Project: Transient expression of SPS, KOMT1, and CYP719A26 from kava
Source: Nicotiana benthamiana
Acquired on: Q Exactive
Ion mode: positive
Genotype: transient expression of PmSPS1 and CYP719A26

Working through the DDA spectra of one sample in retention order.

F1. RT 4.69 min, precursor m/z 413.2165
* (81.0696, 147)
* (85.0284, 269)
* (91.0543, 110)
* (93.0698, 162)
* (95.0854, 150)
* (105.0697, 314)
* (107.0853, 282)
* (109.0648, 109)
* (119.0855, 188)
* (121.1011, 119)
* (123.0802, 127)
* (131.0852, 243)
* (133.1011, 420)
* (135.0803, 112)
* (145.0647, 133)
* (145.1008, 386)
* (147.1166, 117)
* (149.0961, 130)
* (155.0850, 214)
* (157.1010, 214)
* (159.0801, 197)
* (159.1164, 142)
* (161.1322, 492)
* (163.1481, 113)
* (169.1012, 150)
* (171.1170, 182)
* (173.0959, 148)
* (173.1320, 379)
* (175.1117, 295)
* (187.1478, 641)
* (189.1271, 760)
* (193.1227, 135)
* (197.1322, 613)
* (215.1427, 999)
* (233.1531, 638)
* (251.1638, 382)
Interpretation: C21H33O8+; most likely C21H32O8 as [M+H]+. No structure assigned.
Peak formulas, by exact mass: 251.1638 C15H23O3+; 233.1531 C15H21O2+; 215.1427 C15H19O+; 197.1322 C15H17+; 193.1227 C12H17O2+; 189.1271 C13H17O+; 187.1478 C14H19+; 175.1117 C12H15O+; 173.1320 C13H17+; 173.0959 C12H13O+; 171.1170 C13H15+; 169.1012 C13H13+; 163.1481 C12H19+; 161.1322 C12H17+; 159.1164 C12H15+; 159.0801 C11H11O+; 157.1010 C12H13+; 155.0850 C12H11+; 149.0961 C10H13O+; 147.1166 C11H15+; 145.1008 C11H13+; 145.0647 C10H9O+; 135.0803 C9H11O+; 133.1011 C10H13+; 131.0852 C10H11+; 123.0802 C8H11O+; 121.1011 C9H13+; 119.0855 C9H11+; 109.0648 C7H9O+; 107.0853 C8H11+; 105.0697 C8H9+; 95.0854 C7H11+; 93.0698 C7H9+; 91.0543 C7H7+; 85.0284 C4H5O2+; 81.0696 C6H9+

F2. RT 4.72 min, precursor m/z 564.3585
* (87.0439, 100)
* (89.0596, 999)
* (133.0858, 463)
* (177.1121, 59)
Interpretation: C24H50O13, [M+NH4]+: dodecaethylene glycol or an isomer (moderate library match). OCCOCCOCCOCCOCCOCCOCCOCCOCCOCCOCCOCCO.
Peak formulas, by exact mass: 177.1121 C8H17O4+; 133.0858 C6H13O3+; 89.0596 C4H9O2+; 87.0439 C4H7O2+

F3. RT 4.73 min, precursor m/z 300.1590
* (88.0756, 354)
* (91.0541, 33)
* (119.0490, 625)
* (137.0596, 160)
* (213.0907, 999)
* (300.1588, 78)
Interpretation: C18H22NO3+; most likely C18H21NO3 as [M+H]+. No structure assigned.
Peak formulas, by exact mass: 300.1588 precursor; 213.0907 C14H13O2+; 137.0596 C8H9O2+; 119.0490 C8H7O+; 88.0756 C4H10NO+

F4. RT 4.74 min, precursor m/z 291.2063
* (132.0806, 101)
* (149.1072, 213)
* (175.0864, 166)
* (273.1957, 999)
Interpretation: C17H27N2O2+; most likely C17H26N2O2 as [M+H]+. No structure assigned.
Peak formulas, by exact mass: 273.1957 C17H25N2O+; 175.0864 C10H11N2O+; 149.1072 C9H13N2+; 132.0806 C9H10N+

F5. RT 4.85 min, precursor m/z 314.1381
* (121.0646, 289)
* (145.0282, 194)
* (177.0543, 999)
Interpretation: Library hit: feruloyltyramine; C18H19NO4; [M+H]+; COc1cc(C=CC(=O)NCCc2ccc(O)cc2)ccc1O.
Peak formulas, by exact mass: 177.0543 C10H9O3+ feruloyl acylium; 145.0282 C9H5O2+; 121.0646 C8H9O+ from *CCc1ccc(O)cc1

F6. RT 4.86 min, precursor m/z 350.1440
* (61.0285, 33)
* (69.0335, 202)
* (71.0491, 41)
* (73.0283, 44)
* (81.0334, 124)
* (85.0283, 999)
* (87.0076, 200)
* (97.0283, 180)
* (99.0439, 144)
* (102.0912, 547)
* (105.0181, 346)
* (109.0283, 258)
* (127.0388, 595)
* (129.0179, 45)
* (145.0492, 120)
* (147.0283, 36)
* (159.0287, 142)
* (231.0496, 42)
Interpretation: Ion formula C14H24NO9+; adduct and structure open.
Peak formulas, by exact mass: 231.0496 C9H11O7+; 159.0287 C6H7O5+; 145.0492 C6H9O4+; 129.0179 C5H5O4+; 127.0388 C6H7O3+; 109.0283 C6H5O2+; 105.0181 C3H5O4+; 99.0439 C5H7O2+; 97.0283 C5H5O2+; 87.0076 C3H3O3+; 85.0283 C4H5O2+; 81.0334 C5H5O+; 73.0283 C3H5O2+; 71.0491 C4H7O+; 69.0335 C4H5O+

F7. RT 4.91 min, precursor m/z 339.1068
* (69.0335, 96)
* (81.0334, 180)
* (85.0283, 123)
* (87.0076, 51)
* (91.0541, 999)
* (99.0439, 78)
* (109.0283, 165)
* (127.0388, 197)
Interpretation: Ion formula C16H19O8+; adduct and structure open.
Peak formulas, by exact mass: 127.0388 C6H7O3+; 109.0283 C6H5O2+; 99.0439 C5H7O2+; 91.0541 C7H7+; 87.0076 C3H3O3+; 85.0283 C4H5O2+; 81.0334 C5H5O+; 69.0335 C4H5O+

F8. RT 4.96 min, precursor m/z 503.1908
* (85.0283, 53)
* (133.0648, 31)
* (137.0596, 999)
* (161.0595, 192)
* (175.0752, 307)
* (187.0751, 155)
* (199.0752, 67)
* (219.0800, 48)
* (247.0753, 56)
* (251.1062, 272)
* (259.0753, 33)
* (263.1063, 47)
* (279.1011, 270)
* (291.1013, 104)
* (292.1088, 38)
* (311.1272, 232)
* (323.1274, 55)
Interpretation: Ion formula C26H31O10+; adduct and structure open.
Peak formulas, by exact mass: 323.1274 C20H19O4+; 311.1272 C19H19O4+; 291.1013 C19H15O3+; 279.1011 C18H15O3+; 263.1063 C18H15O2+; 251.1062 C17H15O2+; 247.0753 C17H11O2+; 219.0800 C16H11O+; 199.0752 C13H11O2+; 187.0751 C12H11O2+; 175.0752 C11H11O2+; 161.0595 C10H9O2+; 137.0596 C8H9O2+; 85.0283 C4H5O2+

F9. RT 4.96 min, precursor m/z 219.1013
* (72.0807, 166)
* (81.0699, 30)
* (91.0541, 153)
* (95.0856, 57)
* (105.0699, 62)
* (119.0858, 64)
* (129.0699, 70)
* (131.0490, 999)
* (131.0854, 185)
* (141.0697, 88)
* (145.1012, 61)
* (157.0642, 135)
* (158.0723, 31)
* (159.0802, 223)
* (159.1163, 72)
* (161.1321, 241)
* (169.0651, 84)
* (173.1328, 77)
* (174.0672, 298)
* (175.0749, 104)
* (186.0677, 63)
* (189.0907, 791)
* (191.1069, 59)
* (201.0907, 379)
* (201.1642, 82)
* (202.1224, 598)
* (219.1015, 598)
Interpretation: Ion formula C13H15O3+; adduct and structure open.
Peak formulas, by exact mass: 219.1015 precursor; 201.0907 C13H13O2+; 191.1069 C12H15O2+; 189.0907 C12H13O2+; 175.0749 C11H11O2+; 174.0672 C11H10O2+•; 169.0651 C12H9O+; 159.0802 C11H11O+; 157.0642 C11H9O+; 145.1012 C11H13+; 141.0697 C11H9+; 131.0854 C10H11+; 131.0490 C9H7O+; 129.0699 C10H9+; 119.0858 C9H11+; 105.0699 C8H9+; 95.0856 C7H11+; 91.0541 C7H7+

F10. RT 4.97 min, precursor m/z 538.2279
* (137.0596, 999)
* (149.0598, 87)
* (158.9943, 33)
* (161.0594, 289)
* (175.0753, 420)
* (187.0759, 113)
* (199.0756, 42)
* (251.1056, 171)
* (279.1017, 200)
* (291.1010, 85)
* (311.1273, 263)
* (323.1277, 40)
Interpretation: [M+NH4]+ of C26H32O11. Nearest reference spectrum Dehydrodiconiferyl alcohol 4-O-beta-D-glucopyranoside, C(=CCO)c1cc(OC)c2c(c1)C(CO)C(c1ccc(OC3OC(CO)C(O)C(O)C3O)c(OC)c1)O2; the fit is partial, so an isomer is as likely.
Peak formulas, by exact mass: 311.1273 C19H19O4+; 291.1010 C19H15O3+; 279.1017 C18H15O3+; 251.1056 C17H15O2+; 199.0756 C13H11O2+; 187.0759 C12H11O2+; 175.0753 C11H11O2+; 161.0594 C10H9O2+; 149.0598 C9H9O2+; 137.0596 C8H9O2+

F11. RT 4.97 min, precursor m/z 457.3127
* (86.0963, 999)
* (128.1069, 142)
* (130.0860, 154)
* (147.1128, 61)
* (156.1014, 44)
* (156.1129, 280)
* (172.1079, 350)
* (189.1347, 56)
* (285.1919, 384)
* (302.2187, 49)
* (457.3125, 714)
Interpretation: C21H41N6O5+; most likely C21H40N6O5 as [M+H]+. No structure assigned.
Peak formulas, by exact mass: 457.3125 precursor; 302.2187 C13H28N5O3+; 285.1919 C13H25N4O3+; 189.1347 C7H17N4O2+; 172.1079 C7H14N3O2+; 156.1129 C7H14N3O+; 156.1014 C8H14NO2+; 147.1128 C6H15N2O2+; 130.0860 C6H12NO2+; 128.1069 C7H14NO+; 86.0963 C5H12N+

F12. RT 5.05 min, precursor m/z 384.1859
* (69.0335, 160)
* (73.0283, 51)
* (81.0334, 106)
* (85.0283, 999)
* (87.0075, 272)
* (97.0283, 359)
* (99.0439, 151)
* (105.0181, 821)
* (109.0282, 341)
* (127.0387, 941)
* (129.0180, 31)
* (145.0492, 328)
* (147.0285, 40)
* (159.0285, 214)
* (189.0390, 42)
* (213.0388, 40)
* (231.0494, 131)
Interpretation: C15H30NO10+; most likely C15H26O10 as [M+NH4]+. No structure assigned. Likely class: Organooxygen compounds.
Possible structures for C15H26O10 [M+NH4]+ (probability): CCCCOCCOC1OC(COC(=O)CC(=O)O)C(O)C(O)C1O (in silico): 19%; none of these: 81%
Peak formulas, by exact mass: 189.0390 C7H9O6+; 159.0285 C6H7O5+; 145.0492 C6H9O4+; 127.0387 C6H7O3+; 109.0282 C6H5O2+; 105.0181 C3H5O4+; 99.0439 C5H7O2+; 97.0283 C5H5O2+; 87.0075 C3H3O3+; 85.0283 C4H5O2+; 81.0334 C5H5O+; 73.0283 C3H5O2+; 69.0335 C4H5O+

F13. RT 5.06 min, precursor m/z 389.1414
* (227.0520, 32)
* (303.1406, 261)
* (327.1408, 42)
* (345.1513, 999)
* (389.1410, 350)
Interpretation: C15H26NaO10+; most likely C15H26O10 as [M+Na]+. No structure assigned. Likely class: Fatty Acyls.
Peak formulas, by exact mass: 389.1410 precursor; 345.1513 C14H26NaO8+; 327.1408 C14H24NaO7+; 303.1406 C12H24NaO7+

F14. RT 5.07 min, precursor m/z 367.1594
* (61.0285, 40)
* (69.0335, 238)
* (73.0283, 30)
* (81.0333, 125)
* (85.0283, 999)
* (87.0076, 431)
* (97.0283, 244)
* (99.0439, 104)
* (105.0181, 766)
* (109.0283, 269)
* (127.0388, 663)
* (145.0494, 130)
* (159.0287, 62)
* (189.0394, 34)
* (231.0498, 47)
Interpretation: C15H27O10+; most likely C15H26O10 as [M+H]+. No structure assigned.
Possible structures for C15H26O10 [M+H]+ (probability): CCCCOCCOC1OC(COC(=O)CC(=O)O)C(O)C(O)C1O (in silico): 15%; none of these: 85%
Peak formulas, by exact mass: 159.0287 C6H7O5+; 145.0494 C6H9O4+; 127.0388 C6H7O3+; 109.0283 C6H5O2+; 105.0181 C3H5O4+; 99.0439 C5H7O2+; 97.0283 C5H5O2+; 87.0076 C3H3O3+; 85.0283 C4H5O2+; 81.0333 C5H5O+; 69.0335 C4H5O+

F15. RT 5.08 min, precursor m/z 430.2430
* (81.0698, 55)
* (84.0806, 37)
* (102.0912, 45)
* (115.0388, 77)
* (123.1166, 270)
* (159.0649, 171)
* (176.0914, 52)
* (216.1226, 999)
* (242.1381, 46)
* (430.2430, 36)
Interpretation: Ion formula C21H36NO8+; adduct and structure open.
Peak formulas, by exact mass: 430.2430 precursor; 242.1381 C12H20NO4+; 216.1226 C10H18NO4+; 176.0914 C7H14NO4+; 159.0649 C7H11O4+; 123.1166 C9H15+; 115.0388 C5H7O3+; 102.0912 C5H12NO+; 81.0698 C6H9+

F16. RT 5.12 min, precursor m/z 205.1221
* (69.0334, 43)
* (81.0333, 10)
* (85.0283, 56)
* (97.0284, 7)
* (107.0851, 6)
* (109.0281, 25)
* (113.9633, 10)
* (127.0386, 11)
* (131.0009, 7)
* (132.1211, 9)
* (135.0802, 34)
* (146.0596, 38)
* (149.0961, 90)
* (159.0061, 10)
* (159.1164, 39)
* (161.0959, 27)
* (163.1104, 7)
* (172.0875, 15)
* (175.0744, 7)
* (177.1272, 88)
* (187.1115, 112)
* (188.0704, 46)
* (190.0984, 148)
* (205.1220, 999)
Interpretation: Ion formula C13H17O2+; adduct and structure open.
Peak formulas, by exact mass: 205.1220 precursor; 190.0984 C12H14O2+•; 187.1115 C13H15O+; 177.1272 C12H17O+; 175.0744 C11H11O2+; 172.0875 C12H12O+•; 161.0959 C11H13O+; 159.1164 C12H15+; 149.0961 C10H13O+; 135.0802 C9H11O+; 109.0281 C6H5O2+; 107.0851 C8H11+; 97.0284 C5H5O2+; 85.0283 C4H5O2+; 81.0333 C5H5O+; 69.0334 C4H5O+

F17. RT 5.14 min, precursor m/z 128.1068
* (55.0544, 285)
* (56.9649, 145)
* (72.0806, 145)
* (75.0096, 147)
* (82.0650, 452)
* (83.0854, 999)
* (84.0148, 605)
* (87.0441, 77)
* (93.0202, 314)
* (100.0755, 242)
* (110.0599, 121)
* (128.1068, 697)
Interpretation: Ion formula C7H14NO+; adduct and structure open.
Possible structures for C7H13NO [M+H]+ (probability): N-Cyclohexylformamide, O=CNC1CCCCC1: 38%; Cyclohexanecarboxamide, NC(=O)C1CCCCC1: 6%; none of these: 56%
Peak formulas, by exact mass: 128.1068 precursor; 100.0755 C5H10NO+; 83.0854 C6H11+; 82.0650 C5H8N+; 72.0806 C4H10N+; 55.0544 C4H7+

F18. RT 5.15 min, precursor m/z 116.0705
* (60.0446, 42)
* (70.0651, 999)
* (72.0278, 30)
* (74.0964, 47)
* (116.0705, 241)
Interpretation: C5H10NO2+; most likely C5H9NO2 as [M+H]+. No structure assigned.
Possible structures for C5H9NO2 [M+H]+ (probability): Proline, O=C(O)C1CCCN1: 19%; none of these: 81%
Peak formulas, by exact mass: 116.0705 precursor; 70.0651 C4H8N+; 60.0446 C2H6NO+
